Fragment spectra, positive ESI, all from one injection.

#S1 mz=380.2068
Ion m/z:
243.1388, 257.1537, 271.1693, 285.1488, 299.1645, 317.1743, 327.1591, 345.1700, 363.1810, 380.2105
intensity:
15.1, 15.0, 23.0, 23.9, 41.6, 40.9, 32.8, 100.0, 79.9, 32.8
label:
C16H19O2+, C17H21O2+, C18H23O2+, C18H21O3+, C19H23O3+, C19H25O4+, C20H23O4+, C20H25O5+, C20H27O6+, C20H30NO6+ (precursor)
Annotation?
Ion C20H30NO6+, likely [M+NH4]+ of C20H26O6; structure open. RT = 438 s

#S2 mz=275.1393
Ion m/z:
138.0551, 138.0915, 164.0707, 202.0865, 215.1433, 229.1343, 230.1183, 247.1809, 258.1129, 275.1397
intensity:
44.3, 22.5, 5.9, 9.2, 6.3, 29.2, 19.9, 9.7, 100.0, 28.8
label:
C7H8NO2+, C8H12NO+, C9H10NO2+, C12H12NO2+, -, C14H17N2O+, C14H16NO2+, -, C15H16NO3+, C15H19N2O3+ (precursor)
Annotation?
Composition C15H19N2O3+; not identified further. RT = 429 s

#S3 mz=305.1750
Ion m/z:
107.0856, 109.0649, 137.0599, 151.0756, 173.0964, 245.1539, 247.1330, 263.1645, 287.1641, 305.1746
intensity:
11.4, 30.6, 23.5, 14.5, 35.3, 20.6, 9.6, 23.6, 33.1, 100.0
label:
C8H11+, C7H9O+, C8H9O2+, C9H11O2+, C12H13O+, C16H21O2+, C15H19O3+, C16H23O3+, C18H23O3+, C18H25O4+ (precursor)
Identity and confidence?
Composition C18H25O4+; not identified further. RT = 436 s

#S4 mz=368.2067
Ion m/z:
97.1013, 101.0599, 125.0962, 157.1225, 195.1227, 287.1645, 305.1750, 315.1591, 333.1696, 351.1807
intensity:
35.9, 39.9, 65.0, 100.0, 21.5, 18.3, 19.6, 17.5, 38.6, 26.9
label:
C7H13+, C5H9O2+, C8H13O+, C9H17O2+, C8H19O5+, C18H23O3+, C18H25O4+, C19H23O4+, C19H25O5+, C19H27O6+
Which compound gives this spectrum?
Ion C19H30NO6+, likely [M+NH4]+ of C19H26O6; structure open. RT = 433 s

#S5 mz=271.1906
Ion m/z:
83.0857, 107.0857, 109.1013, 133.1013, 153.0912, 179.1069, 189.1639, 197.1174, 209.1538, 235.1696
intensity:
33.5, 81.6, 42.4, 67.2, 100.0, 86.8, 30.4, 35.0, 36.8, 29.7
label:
C6H11+, C8H11+, C8H13+, -, C9H13O2+, -, C14H21+, C11H17O3+, C13H21O2+, C15H23O2+
Identity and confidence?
Ion C15H27O4+, likely [M+H]+ of C15H26O4; structure open. RT = 429 s

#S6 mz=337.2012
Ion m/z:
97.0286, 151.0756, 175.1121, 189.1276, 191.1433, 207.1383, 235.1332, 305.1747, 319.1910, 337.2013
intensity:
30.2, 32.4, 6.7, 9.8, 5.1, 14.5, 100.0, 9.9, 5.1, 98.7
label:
C5H5O2+, C9H11O2+, C12H15O+, C13H17O+, C13H19O+, C13H19O2+, C14H19O3+, C18H25O4+, C19H27O4+, C19H29O5+ (precursor)
What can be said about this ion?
Ion C19H29O5+, likely [M+H]+ of C19H28O5; structure open. RT = 443 s

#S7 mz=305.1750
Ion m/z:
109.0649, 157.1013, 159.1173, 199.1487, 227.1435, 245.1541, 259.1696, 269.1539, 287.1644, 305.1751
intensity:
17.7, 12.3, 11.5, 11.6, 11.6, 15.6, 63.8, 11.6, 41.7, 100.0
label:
C7H9O+, C12H13+, C12H15+, -, C16H19O+, C16H21O2+, C17H23O2+, C18H21O2+, C18H23O3+, C18H25O4+ (precursor)
What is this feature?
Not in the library, but it fragments like parthenolide (C=C1C(=O)OC2C1CCC(C)=CCCC1(C)OC21) offset by +56.0262 = +C3H4O. Likely C18H24O4, observed as [M+H]+. The scaffold is a hypothesis. RT = 448 s

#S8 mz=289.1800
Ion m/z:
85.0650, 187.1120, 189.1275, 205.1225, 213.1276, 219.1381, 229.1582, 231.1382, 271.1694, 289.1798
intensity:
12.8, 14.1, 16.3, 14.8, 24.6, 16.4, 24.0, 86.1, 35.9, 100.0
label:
C5H9O+, C13H15O+, C13H17O+, C13H17O2+, C15H17O+, C14H19O2+, C16H21O+, C15H19O2+, C18H23O2+, C18H25O3+ (precursor)
What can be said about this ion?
Composition C18H25O3+; not identified further. RT = 425 s

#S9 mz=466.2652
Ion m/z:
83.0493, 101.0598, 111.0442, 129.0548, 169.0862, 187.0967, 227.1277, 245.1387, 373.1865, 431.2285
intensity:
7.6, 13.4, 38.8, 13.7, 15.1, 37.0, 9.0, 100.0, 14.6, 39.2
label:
C5H7O+, C5H9O2+, C6H7O2+, C6H9O3+, C9H13O3+, C9H15O4+, C12H19O4+, C12H21O5+, C18H29O8+, C21H35O9+
Identity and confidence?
Ion C21H40NO10+, likely [M+NH4]+ of C21H36O10; structure open. RT = 426 s

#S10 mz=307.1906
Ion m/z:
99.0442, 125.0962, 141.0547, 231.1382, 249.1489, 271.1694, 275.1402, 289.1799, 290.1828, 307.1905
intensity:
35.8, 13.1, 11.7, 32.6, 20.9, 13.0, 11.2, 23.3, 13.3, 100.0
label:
C5H7O2+, C8H13O+, C7H9O3+, C15H19O2+, C15H21O3+, C18H23O2+, -, C18H25O3+, -, C18H27O4+ (precursor)
Annotation?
Composition C18H27O4+; not identified further. RT = 426 s

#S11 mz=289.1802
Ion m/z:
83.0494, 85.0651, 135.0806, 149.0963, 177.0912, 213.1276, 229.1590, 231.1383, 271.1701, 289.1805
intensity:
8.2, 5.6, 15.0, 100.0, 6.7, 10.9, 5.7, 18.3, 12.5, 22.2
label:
C5H7O+, C5H9O+, C9H11O+, C10H13O+, C11H13O2+, C15H17O+, C16H21O+, C15H19O2+, C18H23O2+, C18H25O3+ (precursor)
What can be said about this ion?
Composition C18H25O3+; not identified further. RT = 444 s

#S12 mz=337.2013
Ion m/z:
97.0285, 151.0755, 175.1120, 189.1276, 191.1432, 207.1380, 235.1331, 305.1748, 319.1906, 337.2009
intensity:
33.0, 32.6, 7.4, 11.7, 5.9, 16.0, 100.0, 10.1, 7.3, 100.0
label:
C5H5O2+, C9H11O2+, C12H15O+, C13H17O+, C13H19O+, C13H19O2+, C14H19O3+, C18H25O4+, C19H27O4+, C19H29O5+ (precursor)
Identity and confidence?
Composition C19H29O5+; not identified further. RT = 437 s

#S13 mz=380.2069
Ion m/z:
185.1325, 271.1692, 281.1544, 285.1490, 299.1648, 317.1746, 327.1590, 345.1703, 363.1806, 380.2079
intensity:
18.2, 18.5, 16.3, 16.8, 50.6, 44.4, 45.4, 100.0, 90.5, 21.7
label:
C14H17+, C18H23O2+, C19H21O2+, C18H21O3+, C19H23O3+, C19H25O4+, C20H23O4+, C20H25O5+, C20H27O6+, C20H30NO6+ (precursor)
What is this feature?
Ion C20H30NO6+, likely [M+NH4]+ of C20H26O6; structure open. RT = 427 s

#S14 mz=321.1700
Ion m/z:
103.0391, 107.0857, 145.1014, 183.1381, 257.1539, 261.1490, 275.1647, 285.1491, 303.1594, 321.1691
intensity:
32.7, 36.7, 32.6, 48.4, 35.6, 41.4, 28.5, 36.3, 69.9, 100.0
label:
C4H7O3+, C8H11+, C11H13+, C11H19O2+, C17H21O2+, C16H21O3+, C17H23O3+, C18H21O3+, C18H23O4+, C18H25O5+ (precursor)
Identity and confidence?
Composition C18H25O5+; not identified further. RT = 427 s

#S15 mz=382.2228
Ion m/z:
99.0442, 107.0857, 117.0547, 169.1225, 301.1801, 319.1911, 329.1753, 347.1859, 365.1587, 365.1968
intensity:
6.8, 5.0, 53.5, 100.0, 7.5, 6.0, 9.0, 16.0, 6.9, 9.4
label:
C5H7O2+, C8H11+, C5H9O3+, C10H17O2+, C19H25O3+, C19H27O4+, C20H25O4+, C20H27O5+, -, C20H29O6+
Annotation?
Ion C20H32NO6+, likely [M+NH4]+ of C20H28O6; structure open. RT = 445 s

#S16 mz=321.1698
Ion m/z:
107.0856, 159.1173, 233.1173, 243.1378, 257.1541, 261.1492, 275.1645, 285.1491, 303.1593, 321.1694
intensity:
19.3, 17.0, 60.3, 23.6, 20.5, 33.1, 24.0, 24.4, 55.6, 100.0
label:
C8H11+, C12H15+, C14H17O3+, C16H19O2+, C17H21O2+, C16H21O3+, C17H23O3+, C18H21O3+, C18H23O4+, C18H25O5+ (precursor)
Annotation?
Ion C18H25O5+, likely [M+H]+ of C18H24O5; structure open. RT = 433 s

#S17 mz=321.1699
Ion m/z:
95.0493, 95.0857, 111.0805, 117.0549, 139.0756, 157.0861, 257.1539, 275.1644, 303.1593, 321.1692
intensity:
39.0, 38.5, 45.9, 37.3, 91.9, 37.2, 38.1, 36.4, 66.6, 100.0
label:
C6H7O+, C7H11+, C7H11O+, C5H9O3+, C8H11O2+, C8H13O3+, C17H21O2+, C17H23O3+, C18H23O4+, C18H25O5+ (precursor)
Identity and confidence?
Composition C18H25O5+; not identified further. RT = 439 s

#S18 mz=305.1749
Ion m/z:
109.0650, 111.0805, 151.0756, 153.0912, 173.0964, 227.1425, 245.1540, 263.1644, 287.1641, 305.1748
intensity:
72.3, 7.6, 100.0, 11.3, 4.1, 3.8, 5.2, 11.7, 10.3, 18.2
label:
C7H9O+, C7H11O+, C9H11O2+, C9H13O2+, C12H13O+, -, C16H21O2+, C16H23O3+, C18H23O3+, C18H25O4+ (precursor)
What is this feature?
Composition C18H25O4+; not identified further. RT = 430 s

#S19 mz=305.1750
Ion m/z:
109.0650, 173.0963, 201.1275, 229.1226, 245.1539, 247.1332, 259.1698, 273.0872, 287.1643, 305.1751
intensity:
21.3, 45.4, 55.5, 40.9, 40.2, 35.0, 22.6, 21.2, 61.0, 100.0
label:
C7H9O+, C12H13O+, C14H17O+, C15H17O2+, C16H21O2+, C15H19O3+, C17H23O2+, -, C18H23O3+, C18H25O4+ (precursor)
What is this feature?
Composition C18H25O4+; not identified further. RT = 442 s

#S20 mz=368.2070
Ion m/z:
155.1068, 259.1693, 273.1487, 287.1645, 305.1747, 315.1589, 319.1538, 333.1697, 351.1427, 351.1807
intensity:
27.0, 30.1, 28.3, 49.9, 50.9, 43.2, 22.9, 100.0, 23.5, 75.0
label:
C9H15O2+, C17H23O2+, C17H21O3+, C18H23O3+, C18H25O4+, C19H23O4+, C18H23O5+, C19H25O5+, -, C19H27O6+
Identity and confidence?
Ion C19H30NO6+, likely [M+NH4]+ of C19H26O6; structure open. RT = 440 s

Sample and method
Source given for the study: Ocean Environmental Samples
Acquired on: Q Exactive
Sample: method: Q Exactive
Title: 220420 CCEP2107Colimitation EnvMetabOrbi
